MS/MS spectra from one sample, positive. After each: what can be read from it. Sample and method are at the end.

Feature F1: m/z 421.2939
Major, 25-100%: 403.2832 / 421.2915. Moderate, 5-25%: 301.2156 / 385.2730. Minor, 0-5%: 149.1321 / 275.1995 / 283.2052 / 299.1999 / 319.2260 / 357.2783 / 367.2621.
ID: Composition C25H41O5+; not identified further. RT 237 s.

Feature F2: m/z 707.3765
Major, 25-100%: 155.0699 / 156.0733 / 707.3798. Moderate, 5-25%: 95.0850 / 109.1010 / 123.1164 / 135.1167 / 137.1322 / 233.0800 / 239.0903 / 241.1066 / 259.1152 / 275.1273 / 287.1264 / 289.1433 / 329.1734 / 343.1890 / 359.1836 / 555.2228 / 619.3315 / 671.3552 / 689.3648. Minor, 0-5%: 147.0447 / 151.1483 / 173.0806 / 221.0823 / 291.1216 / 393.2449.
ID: Level 4: C40H49F3N4O4 | [M+H]+. RT 247 s.

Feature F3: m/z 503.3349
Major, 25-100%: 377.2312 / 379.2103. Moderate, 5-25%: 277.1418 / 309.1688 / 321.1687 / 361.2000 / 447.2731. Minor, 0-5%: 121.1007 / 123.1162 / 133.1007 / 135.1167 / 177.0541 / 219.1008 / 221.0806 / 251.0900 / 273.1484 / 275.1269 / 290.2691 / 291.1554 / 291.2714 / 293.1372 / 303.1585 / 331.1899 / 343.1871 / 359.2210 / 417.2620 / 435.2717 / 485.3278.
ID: Composition C30H47O6+; not identified further. RT 346 s.

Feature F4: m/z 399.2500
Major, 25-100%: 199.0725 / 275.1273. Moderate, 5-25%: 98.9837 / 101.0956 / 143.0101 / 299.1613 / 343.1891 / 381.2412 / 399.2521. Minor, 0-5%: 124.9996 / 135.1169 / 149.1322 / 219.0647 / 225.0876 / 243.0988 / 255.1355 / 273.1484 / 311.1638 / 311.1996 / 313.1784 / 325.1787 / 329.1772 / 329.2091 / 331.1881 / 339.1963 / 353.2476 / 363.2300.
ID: Tentative: Tri(butoxyethyl)phosphate (C18H39O7P, [M+H]+), CCCCOCCOP(=O)(OCCOCCCC)OCCOCCCC, or a close isomer. Compound class: Organic phosphoric acids and derivatives. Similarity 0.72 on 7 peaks. RT 367 s.

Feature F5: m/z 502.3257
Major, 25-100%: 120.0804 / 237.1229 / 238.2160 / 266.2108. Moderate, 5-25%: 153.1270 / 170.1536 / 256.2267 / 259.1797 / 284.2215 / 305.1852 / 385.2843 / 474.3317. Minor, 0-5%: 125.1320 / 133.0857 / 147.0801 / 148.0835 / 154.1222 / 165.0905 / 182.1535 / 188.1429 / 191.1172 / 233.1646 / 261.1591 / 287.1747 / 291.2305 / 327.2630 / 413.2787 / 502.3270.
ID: C28H44N3O5+; most likely C28H43N3O5 as [M+H]+. No structure assigned. Likely class: Peptidomimetics. RT 370 s.

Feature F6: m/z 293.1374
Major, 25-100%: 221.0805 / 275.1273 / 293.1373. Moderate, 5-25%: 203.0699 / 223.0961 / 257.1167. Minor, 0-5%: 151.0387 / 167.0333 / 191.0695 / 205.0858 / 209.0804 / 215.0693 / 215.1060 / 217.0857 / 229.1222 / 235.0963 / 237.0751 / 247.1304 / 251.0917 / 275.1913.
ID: C16H21O5+; most likely C16H20O5 as [M+H]+. No structure assigned. RT 379 s.

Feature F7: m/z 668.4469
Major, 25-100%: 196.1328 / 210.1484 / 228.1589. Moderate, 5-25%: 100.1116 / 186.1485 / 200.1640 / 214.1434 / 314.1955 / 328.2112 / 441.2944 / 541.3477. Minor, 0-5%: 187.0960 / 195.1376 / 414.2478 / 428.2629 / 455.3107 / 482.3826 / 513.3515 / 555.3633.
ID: Composition C35H62N3O9+; not identified further. Likely class: Peptidomimetics. RT 404 s.

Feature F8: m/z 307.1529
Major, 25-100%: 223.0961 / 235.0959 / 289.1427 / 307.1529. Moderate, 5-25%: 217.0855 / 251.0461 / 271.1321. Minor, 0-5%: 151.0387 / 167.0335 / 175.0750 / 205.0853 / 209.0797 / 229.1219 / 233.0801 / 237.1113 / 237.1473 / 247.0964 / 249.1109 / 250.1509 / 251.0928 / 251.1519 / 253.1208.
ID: Composition C17H23O5+; not identified further. RT 412 s.

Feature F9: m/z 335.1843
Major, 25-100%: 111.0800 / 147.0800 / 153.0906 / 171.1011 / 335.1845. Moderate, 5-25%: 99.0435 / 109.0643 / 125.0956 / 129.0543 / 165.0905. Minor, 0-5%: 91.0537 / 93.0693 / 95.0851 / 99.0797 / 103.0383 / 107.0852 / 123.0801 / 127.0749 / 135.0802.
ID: Ion formula probably C19H27O5+. RT 432 s.

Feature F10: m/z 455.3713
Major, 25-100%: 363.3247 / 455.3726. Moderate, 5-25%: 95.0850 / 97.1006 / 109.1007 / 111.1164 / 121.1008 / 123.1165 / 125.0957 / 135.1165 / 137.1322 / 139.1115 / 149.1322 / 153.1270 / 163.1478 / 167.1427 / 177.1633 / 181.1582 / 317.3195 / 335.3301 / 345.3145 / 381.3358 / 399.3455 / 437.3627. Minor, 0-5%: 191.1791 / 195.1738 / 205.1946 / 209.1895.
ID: Ion formula probably C27H51O5+. RT 492 s.

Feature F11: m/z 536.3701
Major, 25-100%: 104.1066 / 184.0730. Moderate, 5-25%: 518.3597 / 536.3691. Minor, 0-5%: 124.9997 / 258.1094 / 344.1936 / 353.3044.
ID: LPC 19:1, C27H54NO7P, [M+H]+; lysophosphatidylcholine by its class-specific fragments. RT 542 s.

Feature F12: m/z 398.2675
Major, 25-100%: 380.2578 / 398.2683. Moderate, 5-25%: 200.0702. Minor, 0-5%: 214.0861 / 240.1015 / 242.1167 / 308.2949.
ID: C25H36NO3+; most likely C25H35NO3 as [M+H]+. No structure assigned. RT 587 s.

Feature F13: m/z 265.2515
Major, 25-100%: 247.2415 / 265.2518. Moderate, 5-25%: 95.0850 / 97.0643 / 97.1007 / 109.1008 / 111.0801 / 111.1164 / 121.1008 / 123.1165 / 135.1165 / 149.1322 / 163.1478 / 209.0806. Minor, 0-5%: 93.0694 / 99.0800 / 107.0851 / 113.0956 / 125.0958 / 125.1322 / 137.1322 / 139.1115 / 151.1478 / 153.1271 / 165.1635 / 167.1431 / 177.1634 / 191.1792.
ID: Composition C18H33O+; not identified further. Likely class: Fatty Acyls. RT 617 s.

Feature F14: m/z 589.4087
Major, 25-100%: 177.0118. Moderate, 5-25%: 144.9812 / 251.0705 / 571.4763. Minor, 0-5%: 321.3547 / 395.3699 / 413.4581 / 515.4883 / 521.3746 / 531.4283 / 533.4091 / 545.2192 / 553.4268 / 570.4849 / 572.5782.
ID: Unknown. RT 631 s.

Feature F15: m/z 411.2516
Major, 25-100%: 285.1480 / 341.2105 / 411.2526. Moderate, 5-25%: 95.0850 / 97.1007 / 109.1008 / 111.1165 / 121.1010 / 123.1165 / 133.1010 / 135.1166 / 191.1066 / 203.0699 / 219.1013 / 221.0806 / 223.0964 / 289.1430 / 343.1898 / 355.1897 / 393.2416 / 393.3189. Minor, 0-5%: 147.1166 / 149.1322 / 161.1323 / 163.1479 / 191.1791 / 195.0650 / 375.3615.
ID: Composition C26H35O4+; not identified further. RT 721 s.

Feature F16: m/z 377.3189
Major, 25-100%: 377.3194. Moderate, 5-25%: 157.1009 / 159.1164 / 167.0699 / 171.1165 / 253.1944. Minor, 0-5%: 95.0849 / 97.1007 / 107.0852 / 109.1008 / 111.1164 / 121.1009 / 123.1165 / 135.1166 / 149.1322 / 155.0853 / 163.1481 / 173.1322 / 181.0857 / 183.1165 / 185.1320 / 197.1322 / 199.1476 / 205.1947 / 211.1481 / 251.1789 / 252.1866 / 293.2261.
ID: Composition C28H41+; not identified further. RT 837 s.
Structure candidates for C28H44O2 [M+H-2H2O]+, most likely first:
- CC1=C(C=CC2=CCCC3(C)C2CCC3C(C)C=CC(C)C(C)C)CC(O)CC1O, p=0.06
- CC(C)C(C)C=CC(C)C1CCC2C3=C(CCC21C)C1(C)CCC(O)CC1(O)C=C3 (in silico), p=0.05
- none of these, p=0.89

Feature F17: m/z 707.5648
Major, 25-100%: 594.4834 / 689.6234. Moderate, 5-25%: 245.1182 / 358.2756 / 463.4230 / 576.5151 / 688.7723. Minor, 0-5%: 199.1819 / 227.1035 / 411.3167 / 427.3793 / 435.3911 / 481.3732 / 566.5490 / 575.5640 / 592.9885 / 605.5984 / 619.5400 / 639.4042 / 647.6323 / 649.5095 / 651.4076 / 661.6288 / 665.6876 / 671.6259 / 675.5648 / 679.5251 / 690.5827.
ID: No confident match or formula. RT 913 s.

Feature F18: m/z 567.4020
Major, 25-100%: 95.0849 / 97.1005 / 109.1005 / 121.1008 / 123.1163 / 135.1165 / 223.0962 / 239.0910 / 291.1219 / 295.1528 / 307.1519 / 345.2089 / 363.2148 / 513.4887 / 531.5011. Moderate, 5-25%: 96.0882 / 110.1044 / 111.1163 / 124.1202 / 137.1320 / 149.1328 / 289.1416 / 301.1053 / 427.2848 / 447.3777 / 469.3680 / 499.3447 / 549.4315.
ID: C36H55O5+; most likely C36H54O5 as [M+H]+. No structure assigned. Likely class: Prenol lipids. RT 1019 s.

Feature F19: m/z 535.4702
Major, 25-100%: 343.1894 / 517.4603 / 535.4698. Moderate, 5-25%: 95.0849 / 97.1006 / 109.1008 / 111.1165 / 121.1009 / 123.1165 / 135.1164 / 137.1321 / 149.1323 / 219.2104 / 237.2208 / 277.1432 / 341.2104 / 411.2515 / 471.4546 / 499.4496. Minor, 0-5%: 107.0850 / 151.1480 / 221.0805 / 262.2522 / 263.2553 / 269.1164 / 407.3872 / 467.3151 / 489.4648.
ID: Composition C34H63O4+; not identified further. Likely class: Fatty Acyls. RT 1090 s.

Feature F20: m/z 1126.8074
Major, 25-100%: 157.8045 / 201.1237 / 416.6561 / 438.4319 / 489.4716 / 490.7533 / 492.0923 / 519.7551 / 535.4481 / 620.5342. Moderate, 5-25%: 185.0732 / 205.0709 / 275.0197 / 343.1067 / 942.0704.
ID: Not annotated. RT 1099 s.

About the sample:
Source given for the study: soil microbial community
Mass spectrometer: LTQ Orbitrap Velos Pro
Study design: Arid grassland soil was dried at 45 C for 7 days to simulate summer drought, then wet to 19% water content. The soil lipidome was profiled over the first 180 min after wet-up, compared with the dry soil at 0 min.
Time: 90 min after wet-up
Treatment: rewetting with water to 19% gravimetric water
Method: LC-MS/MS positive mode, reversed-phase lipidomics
Material: arid grassland soil
Title: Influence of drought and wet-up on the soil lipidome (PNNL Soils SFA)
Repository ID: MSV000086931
